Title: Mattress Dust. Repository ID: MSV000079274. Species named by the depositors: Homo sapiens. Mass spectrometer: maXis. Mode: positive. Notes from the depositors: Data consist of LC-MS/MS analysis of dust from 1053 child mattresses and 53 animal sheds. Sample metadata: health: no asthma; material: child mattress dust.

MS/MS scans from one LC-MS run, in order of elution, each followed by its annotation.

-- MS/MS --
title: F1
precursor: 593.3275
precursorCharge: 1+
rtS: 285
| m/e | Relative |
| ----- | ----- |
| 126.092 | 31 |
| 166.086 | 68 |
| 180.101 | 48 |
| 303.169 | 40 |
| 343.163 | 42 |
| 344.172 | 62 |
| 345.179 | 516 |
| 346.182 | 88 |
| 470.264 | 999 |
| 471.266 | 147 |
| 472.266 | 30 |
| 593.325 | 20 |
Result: Likely formula C33H44N4O6 ([M+H]+, ion C33H45N4O6+).
Chance of each structure for C33H44N4O6 [M+H]+: Urobilinogen, CCC1=C(C)C(Cc2[nH]c(Cc3[nH]c(CC4NC(=O)C(C)=C4CC)c(C)c3CCC(=O)O)c(CCC(=O)O)c2C)NC1=O, p=0.49; CCC1=C(C)C(Cc2[nH]c(Cc3[nH]c(CC4NC(=O)C(CC)=C4C)c(C)c3CCC(=O)O)c(CCC(=O)O)c2C)NC1=O, p=0.03; CCC=C(C)C(Cc1[nH]c(C=C2N=C(CC3NC(=O)C(C)=C3CC)C(C)=C2CCC(=O)O)c(CCC(=O)O)c1C)NC=O, p=0.03; none of these, p=0.45
Peak formulas, by exact mass: 180.101 C10H14NO2+; 166.086 C9H12NO2+

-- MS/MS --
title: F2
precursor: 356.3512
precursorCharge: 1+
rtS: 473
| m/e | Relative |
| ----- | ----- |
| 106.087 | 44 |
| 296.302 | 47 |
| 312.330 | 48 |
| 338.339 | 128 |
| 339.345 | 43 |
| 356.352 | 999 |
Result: Composition C22H46NO2+; not identified further.
Chance of each structure for C22H45NO2 [M+H]+: N-butyl-12-hydroxyoctadecanamide, CCCCCCC(O)CCCCCCCCCCC(=O)NCCCC, p=0.11; N-dodecyl-5-hydroxydecanamide, CCCCCCCCCCCCNC(=O)CCCC(O)CCCCC, p=0.06; n-oleyldiethanolamine, CCCCCCCCC=CCCCCCCCCN(CCO)CCO, p=0.06; N-(4-hydroxybutyl)octadecanamide, CCCCCCCCCCCCCCCCCC(=O)NCCCCO, p=0.06; 6-(hexadecylamino)hexanoic acid, CCCCCCCCCCCCCCCCNCCCCCC(=O)O, p=0.05; none of these, p=0.66
Peak formulas, by exact mass: 356.352 C22H46NO2+ (precursor); 338.339 C22H44NO+ loss of H2O; 312.330 C20H42NO+ loss of C2H4O; 106.087 C4H12NO2+

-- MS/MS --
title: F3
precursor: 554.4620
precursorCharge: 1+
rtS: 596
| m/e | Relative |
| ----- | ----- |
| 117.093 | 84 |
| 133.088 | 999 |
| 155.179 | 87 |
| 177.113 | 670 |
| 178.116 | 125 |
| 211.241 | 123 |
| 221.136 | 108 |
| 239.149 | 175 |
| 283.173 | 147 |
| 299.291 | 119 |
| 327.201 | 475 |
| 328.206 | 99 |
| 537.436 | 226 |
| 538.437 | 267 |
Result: Composition C29H64NO8+; not identified further.
Peak formulas, by exact mass: 538.437 C28H60NO8+ loss of CH4; 537.436 C29H61O8+ loss of NH3; 327.201 C14H31O8+; 299.291 C19H39O2+; 283.173 C12H27O7+; 239.149 C10H23O6+; 211.241 C15H31+; 155.179 C11H23+; 117.093 C6H13O2+

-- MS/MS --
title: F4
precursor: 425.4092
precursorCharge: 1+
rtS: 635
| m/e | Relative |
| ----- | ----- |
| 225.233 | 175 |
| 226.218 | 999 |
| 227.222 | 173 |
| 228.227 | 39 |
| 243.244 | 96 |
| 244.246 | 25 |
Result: Likely formula C26H52N2O2 ([M+H]+, ion C26H53N2O2+).
Chance of each structure for C26H52N2O2 [M+H]+: N-[2-(dodecanoylamino)ethyl]dodecanamide, CCCCCCCCCCCC(=O)NCCNC(=O)CCCCCCCCCCC, p=0.48; 14-(dodecanoylamino)tetradecanamide, CCCCCCCCCCCC(=O)NCCCCCCCCCCCCCC(N)=O, p=0.03; none of these, p=0.49
Peak formulas, by exact mass: 243.244 C14H31N2O+; 226.218 C14H28NO+; 225.233 C14H29N2+
